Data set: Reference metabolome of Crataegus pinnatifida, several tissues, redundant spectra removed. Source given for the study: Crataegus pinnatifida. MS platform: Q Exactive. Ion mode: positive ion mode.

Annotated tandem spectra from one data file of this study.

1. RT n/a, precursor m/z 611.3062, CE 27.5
[67.0550   11 C5H7+; 69.0341   13 C4H5O+; 79.0548   12 C6H7+; 81.0704   30 C6H9+; 85.0289   40 C4H5O2+; 91.0547   16 C7H7+; 93.0703   20 C7H9+; 95.0858   22 C7H11+; 97.0287   14 C5H5O2+; 105.0702   32 C8H9+; 107.0857   18 C8H11+; 109.1017   8 C8H13+; 117.0701   11 C9H9+; 119.0857   17 C9H11+; 121.1012   12 C9H13+; 129.0699   11 C10H9+; 131.0854   18 C10H11+; 133.1011   14 C10H13+; 143.0853   14 C11H11+; 145.1011   22 C11H13+; 147.1169   11 C11H15+; 155.0854   12 C12H11+; 157.1012   18 C12H13+; 159.1166   22 C12H15+; 169.1007   9 C13H13+; 171.1165   14 C13H15+; 181.1012   15 C14H13+; 183.1165   12 C14H15+; 185.1320   11 C14H17+; 195.1164   10 C15H15+; 227.1060   11 C15H15O2+; 227.1790   25 C17H23+; 335.1995   33; 353.2106   100 C23H29O3+; 371.2208   36 C23H31O4+; 413.2316   8 C25H33O5+ (loss of C6H14O7)]
Interpretation: C31H47O12+; most likely C31H46O12 as [M+H]+. No structure assigned. Class: Steroids and steroid derivatives.

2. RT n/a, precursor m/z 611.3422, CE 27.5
[57.0342   31 C3H5O+; 67.0549   15 C5H7+; 69.0341   100 C4H5O+; 79.0547   14 C6H7+; 81.0703   27 C6H9+; 85.0288   97 C4H5O2+; 85.0653   20 C5H9O+; 87.0444   45 C4H7O2+; 91.0546   13 C7H7+; 93.0701   19 C7H9+; 95.0857   27 C7H11+; 97.0286   76 C5H5O2+; 105.0700   22 C8H9+; 107.0857   30 C8H11+; 109.1014   14 C8H13+; 115.0390   50 C5H7O3+; 119.0854   16 C9H11+; 121.1011   18 C9H13+; 127.0387   15 C6H7O3+; 131.0852   18 C10H11+; 133.0493   44 C5H9O4+; 133.1008   25 C10H13+; 135.1166   13 C10H15+; 145.1009   29 C11H13+; 147.1166   17 C11H15+; 157.1006   12 C12H13+; 159.1167   26 C12H15+; 161.1319   19 C12H17+; 173.1326   16 C13H17+; 185.1323   11 C14H17+; 187.1470   14; 211.1477   13 C16H19+; 271.2042   13; 281.2253   64; 299.2361   85; 317.2465   54]
Interpretation: Composition C32H51O11+; not identified further. Class: Steroids and steroid derivatives.

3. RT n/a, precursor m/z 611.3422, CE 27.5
[57.0343   31 C3H5O+; 67.0549   17 C5H7+; 69.0342   100 C4H5O+; 79.0547   21 C6H7+; 81.0705   33 C6H9+; 85.0289   90 C4H5O2+; 85.0653   19 C5H9O+; 87.0445   62 C4H7O2+; 91.0545   21 C7H7+; 93.0701   27 C7H9+; 95.0858   36 C7H11+; 97.0287   84 C5H5O2+; 105.0702   25 C8H9+; 107.0857   34 C8H11+; 109.1013   20 C8H13+; 115.0391   60 C5H7O3+; 119.0857   20 C9H11+; 121.1012   19 C9H13+; 127.0390   13 C6H7O3+; 131.0854   23 C10H11+; 133.0494   48 C5H9O4+; 133.1011   27 C10H13+; 135.1165   17 C10H15+; 145.1011   37 C11H13+; 147.1165   25 C11H15+; 157.1011   13 C12H13+; 159.1167   28 C12H15+; 161.1325   24 C12H17+; 171.1157   16; 173.1324   18 C13H17+; 185.1320   18 C14H17+; 187.1480   16 C14H19+; 199.1481   16 C15H19+; 281.2257   64 C21H29+; 299.2359   89; 317.2467   64 C21H33O2+]
Interpretation: Composition C32H51O11+; not identified further. Class: Steroids and steroid derivatives.

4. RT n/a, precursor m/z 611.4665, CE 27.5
[55.0550   42 C4H7+; 57.0342   15 C3H5O+; 67.0549   97 C5H7+; 69.0706   35 C5H9+; 79.0547   80 C6H7+; 81.0703   86 C6H9+; 83.0860   14 C6H11+; 91.0546   74 C7H7+; 93.0702   83 C7H9+; 95.0858   71 C7H11+; 105.0701   77 C8H9+; 107.0857   46 C8H11+; 109.1014   25 C8H13+; 117.0699   30 C9H9+; 119.0855   58 C9H11+; 121.1012   32 C9H13+; 129.0699   20 C10H9+; 131.0853   47 C10H11+; 133.1010   44 C10H13+; 135.1166   22 C10H15+; 143.0853   26 C11H11+; 145.1009   37 C11H13+; 147.1166   29 C11H15+; 149.1323   12 C11H17+; 157.1011   25 C12H13+; 159.1164   31 C12H15+; 161.1323   20 C12H17+; 171.1162   20 C13H15+; 173.1322   20 C13H17+; 185.1319   17 C14H17+; 199.1479   12 C15H19+; 259.2051   24 C18H27O+; 333.2412   16; 335.2568   28; 593.4553   14 C39H61O4+ (loss of H2O); 611.4656   100 C39H63O5+ precursor]
Interpretation: Composition C39H63O5+; not identified further.

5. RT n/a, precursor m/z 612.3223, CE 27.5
[55.0550   8 C4H7+; 67.0549   18 C5H7+; 69.0341   11 C4H5O+; 69.0705   18 C5H9+; 71.0497   36 C4H7O+; 79.0547   9 C6H7+; 81.0703   36 C6H9+; 85.0288   24 C4H5O2+; 91.0545   13 C7H7+; 93.0701   38 C7H9+; 95.0496   26 C6H7O+; 95.0859   23 C7H11+; 97.0286   12 C5H5O2+; 97.0650   5 C6H9O+; 105.0703   31 C8H9+; 107.0857   73 C8H11+; 109.0654   5 C7H9O+; 109.1014   41 C8H13+; 111.0807   27 C7H11O+; 119.0857   31 C9H11+; 121.1012   21 C9H13+; 125.0961   30 C8H13O+; 131.0855   14 C10H11+; 133.1008   16 C10H13+; 135.1168   33 C10H15+; 145.0284   9 C9H5O2+; 145.1009   26 C11H13+; 147.1166   60 C11H15+; 153.1271   43 C10H17O+; 161.1326   5 C12H17+; 163.0385   17 C9H7O3+; 177.0544   9 C10H9O3+; 189.1638   20 C14H21+; 217.1587   22 C15H21O+; 235.1683   49; 253.1791   100 C15H25O3+]
Interpretation: C27H50NO14+; most likely C27H46O14 as [M+NH4]+. No structure assigned.

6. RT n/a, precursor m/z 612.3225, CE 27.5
[55.0550   7 C4H7+; 67.0549   16 C5H7+; 69.0342   9 C4H5O+; 69.0705   12 C5H9+; 71.0498   34 C4H7O+; 79.0547   10 C6H7+; 81.0704   36 C6H9+; 85.0289   22 C4H5O2+; 91.0546   12 C7H7+; 93.0702   34 C7H9+; 95.0494   23 C6H7O+; 95.0858   18 C7H11+; 97.0287   9 C5H5O2+; 105.0701   25 C8H9+; 107.0858   62 C8H11+; 109.1015   34 C8H13+; 111.0807   23 C7H11O+; 119.0856   26 C9H11+; 121.1012   20 C9H13+; 125.0961   32 C8H13O+; 127.0390   7 C6H7O3+; 131.0855   13 C10H11+; 133.1011   17 C10H13+; 135.1165   39 C10H15+; 145.1011   22 C11H13+; 147.1167   56 C11H15+; 153.1271   37 C10H17O+; 157.1011   7 C12H13+; 159.1167   7 C12H15+; 163.0382   10 C9H7O3+; 175.1480   6 C13H19+; 189.1636   25 C14H21+; 217.1582   25 C15H21O+; 235.1689   51 C15H23O2+; 253.1793   100 C15H25O3+; 397.2217   7]
Interpretation: C27H50NO14+; most likely C27H46O14 as [M+NH4]+. No structure assigned.

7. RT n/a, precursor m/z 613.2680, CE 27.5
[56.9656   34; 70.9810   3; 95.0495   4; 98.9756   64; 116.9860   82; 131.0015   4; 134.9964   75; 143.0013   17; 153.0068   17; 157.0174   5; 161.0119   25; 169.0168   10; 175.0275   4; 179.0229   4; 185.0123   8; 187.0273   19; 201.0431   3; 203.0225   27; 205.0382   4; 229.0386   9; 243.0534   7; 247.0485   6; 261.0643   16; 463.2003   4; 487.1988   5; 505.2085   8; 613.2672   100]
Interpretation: Unknown.

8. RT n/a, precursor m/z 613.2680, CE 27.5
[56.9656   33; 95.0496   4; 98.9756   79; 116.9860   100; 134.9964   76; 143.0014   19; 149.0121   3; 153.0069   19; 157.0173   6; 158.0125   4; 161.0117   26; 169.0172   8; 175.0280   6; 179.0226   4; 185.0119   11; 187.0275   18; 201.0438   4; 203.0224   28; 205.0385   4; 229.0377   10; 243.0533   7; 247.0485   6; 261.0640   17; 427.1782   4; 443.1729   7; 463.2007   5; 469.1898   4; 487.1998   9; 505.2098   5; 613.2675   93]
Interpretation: No annotation.

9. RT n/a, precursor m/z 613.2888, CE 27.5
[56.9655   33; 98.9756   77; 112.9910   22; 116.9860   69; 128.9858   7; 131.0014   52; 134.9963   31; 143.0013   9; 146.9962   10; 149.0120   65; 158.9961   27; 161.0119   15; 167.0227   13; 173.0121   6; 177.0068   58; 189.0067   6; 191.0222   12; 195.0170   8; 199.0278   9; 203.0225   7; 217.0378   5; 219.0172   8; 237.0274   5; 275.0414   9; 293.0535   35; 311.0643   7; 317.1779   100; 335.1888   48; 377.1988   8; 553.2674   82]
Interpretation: No confident match or formula.

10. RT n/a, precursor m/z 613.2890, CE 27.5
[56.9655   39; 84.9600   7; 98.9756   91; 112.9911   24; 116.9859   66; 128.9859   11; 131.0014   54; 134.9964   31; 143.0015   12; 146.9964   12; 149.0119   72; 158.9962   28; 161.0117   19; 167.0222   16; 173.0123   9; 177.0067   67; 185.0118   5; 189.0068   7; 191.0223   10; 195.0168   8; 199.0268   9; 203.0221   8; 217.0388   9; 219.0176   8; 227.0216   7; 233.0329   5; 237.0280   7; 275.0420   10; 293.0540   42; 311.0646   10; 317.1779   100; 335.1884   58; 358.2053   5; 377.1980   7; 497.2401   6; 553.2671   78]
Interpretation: No confident match or formula.

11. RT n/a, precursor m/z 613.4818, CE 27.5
[55.0550   12 C4H7+; 57.0706   8 C4H9+; 67.0550   67 C5H7+; 69.0705   14 C5H9+; 79.0548   49 C6H7+; 81.0704   76 C6H9+; 83.0857   12 C6H11+; 93.0704   65 C7H9+; 95.0860   47 C7H11+; 105.0701   18 C8H9+; 107.0856   42 C8H11+; 109.1011   18 C8H13+; 117.0701   10 C9H9+; 119.0854   15 C9H11+; 121.1009   33 C9H13+; 131.0089   8; 131.0852   20 C10H11+; 133.1010   14 C10H13+; 145.1013   10 C11H13+; 147.1163   13 C11H15+; 159.1167   13 C12H15+; 171.1173   9 C13H15+; 173.1305   8; 408.0700   9; 434.9323   9; 595.4749   15; 613.4822   100 C39H65O5+ precursor]
Interpretation: C39H65O5+; most likely C39H64O5 as [M+H]+. No structure assigned. Class: Glycerolipids.

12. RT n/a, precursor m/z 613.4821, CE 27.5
[55.0550   35 C4H7+; 57.0342   12 C3H5O+; 67.0549   77 C5H7+; 69.0706   29 C5H9+; 79.0547   51 C6H7+; 81.0704   85 C6H9+; 83.0860   14 C6H11+; 91.0546   41 C7H7+; 93.0703   60 C7H9+; 95.0859   69 C7H11+; 97.1012   9 C7H13+; 105.0701   43 C8H9+; 107.0858   37 C8H11+; 109.1013   34 C8H13+; 117.0700   21 C9H9+; 119.0856   42 C9H11+; 121.1012   28 C9H13+; 123.1168   13 C9H15+; 129.0698   10 C10H9+; 131.0855   32 C10H11+; 133.1010   33 C10H13+; 135.1165   18 C10H15+; 145.1011   26 C11H13+; 147.1167   21 C11H15+; 149.1323   10 C11H17+; 157.1009   11 C12H13+; 159.1162   20 C12H15+; 161.1320   13 C12H17+; 173.1322   15 C13H17+; 187.1479   8 C14H19+; 259.2071   9; 261.2202   10; 335.2579   13 C21H35O3+; 337.2716   10; 595.4655   14; 613.4819   100 C39H65O5+ precursor]
Interpretation: C39H65O5+; most likely C39H64O5 as [M+H]+. No structure assigned. Class: Glycerolipids.

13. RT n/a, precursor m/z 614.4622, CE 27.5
[55.0550   37 C4H7+; 57.0342   24 C3H5O+; 67.0549   75 C5H7+; 69.0705   27 C5H9+; 79.0547   39 C6H7+; 81.0340   100 C5H5O+; 81.0703   78 C6H9+; 83.0496   6 C5H7O+; 83.0859   26 C6H11+; 85.0652   6 C5H9O+; 89.0602   21; 91.0545   32 C7H7+; 93.0701   37 C7H9+; 95.0494   29 C6H7O+; 95.0859   56 C7H11+; 97.0652   6 C6H9O+; 105.0701   32 C8H9+; 107.0859   19 C8H11+; 109.1014   22 C8H13+; 111.0804   6 C7H11O+; 119.0856   35 C9H11+; 121.1013   19 C9H13+; 123.1168   6 C9H15+; 129.0695   14 C10H9+; 131.0855   20 C10H11+; 133.0860   6; 133.1008   15 C10H13+; 145.1014   10 C11H13+; 147.1169   17 C11H15+; 157.1011   16 C12H13+; 193.1225   23 C12H17O2+; 267.1584   75 C15H23O4+; 337.2728   53 C21H37O3+; 415.2495   10; 529.3884   54 C33H53O5+ (loss of CH11NO3); 547.3978   26 C33H55O6+ (loss of CH9NO2)]
Interpretation: C34H64NO8+; most likely C34H60O8 as [M+NH4]+. No structure assigned.

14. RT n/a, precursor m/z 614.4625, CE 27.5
[55.0550   33 C4H7+; 57.0342   16 C3H5O+; 67.0549   61 C5H7+; 69.0705   35 C5H9+; 79.0547   46 C6H7+; 81.0340   100 C5H5O+; 81.0703   62 C6H9+; 83.0496   7 C5H7O+; 83.0861   29 C6H11+; 85.0655   7 C5H9O+; 89.0601   23; 91.0543   30 C7H7+; 93.0703   43 C7H9+; 95.0493   29 C6H7O+; 95.0859   54 C7H11+; 97.1018   9 C7H13+; 105.0700   36 C8H9+; 107.0497   7 C7H7O+; 107.0857   24 C8H11+; 109.1013   26 C8H13+; 119.0856   25 C9H11+; 121.1012   18 C9H13+; 129.0697   8 C10H9+; 131.0854   16 C10H11+; 133.0859   7; 133.1013   15 C10H13+; 143.0855   8 C11H11+; 145.1014   8 C11H13+; 147.1163   16 C11H15+; 157.1012   20 C12H13+; 193.1222   20 C12H17O2+; 267.1588   56 C15H23O4+; 337.2732   47 C21H37O3+; 415.2533   8; 529.3881   53 C33H53O5+ (loss of CH11NO3); 547.3969   21]
Interpretation: C34H64NO8+; most likely C34H60O8 as [M+NH4]+. No structure assigned.

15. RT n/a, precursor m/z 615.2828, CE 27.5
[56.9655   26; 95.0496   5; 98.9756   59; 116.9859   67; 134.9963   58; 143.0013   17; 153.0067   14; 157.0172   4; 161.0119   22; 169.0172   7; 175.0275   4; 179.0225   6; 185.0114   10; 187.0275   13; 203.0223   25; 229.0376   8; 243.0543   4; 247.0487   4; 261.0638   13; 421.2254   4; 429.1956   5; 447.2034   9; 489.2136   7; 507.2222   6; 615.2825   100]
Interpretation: No annotation.

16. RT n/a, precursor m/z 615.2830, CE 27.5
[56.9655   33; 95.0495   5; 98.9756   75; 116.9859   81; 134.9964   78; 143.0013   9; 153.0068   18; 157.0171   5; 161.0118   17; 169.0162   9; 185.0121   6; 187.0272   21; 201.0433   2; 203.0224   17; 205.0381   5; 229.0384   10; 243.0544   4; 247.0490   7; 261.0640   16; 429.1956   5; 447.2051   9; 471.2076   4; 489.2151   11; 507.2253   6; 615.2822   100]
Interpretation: Unassigned.

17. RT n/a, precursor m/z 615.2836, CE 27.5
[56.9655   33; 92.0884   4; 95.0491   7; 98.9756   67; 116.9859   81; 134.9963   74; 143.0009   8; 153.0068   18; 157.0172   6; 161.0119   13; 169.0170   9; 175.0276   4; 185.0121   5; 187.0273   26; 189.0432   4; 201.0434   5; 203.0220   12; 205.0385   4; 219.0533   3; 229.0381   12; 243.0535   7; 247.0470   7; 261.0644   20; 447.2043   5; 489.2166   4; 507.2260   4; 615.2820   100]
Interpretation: No confident match or formula.

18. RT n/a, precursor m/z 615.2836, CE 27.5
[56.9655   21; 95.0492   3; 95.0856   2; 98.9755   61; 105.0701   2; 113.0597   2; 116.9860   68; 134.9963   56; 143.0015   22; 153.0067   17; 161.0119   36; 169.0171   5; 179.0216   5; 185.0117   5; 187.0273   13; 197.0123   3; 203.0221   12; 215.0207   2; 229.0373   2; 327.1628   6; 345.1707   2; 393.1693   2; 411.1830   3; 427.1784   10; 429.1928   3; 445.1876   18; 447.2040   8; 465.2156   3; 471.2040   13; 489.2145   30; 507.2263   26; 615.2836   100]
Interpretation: Unknown.
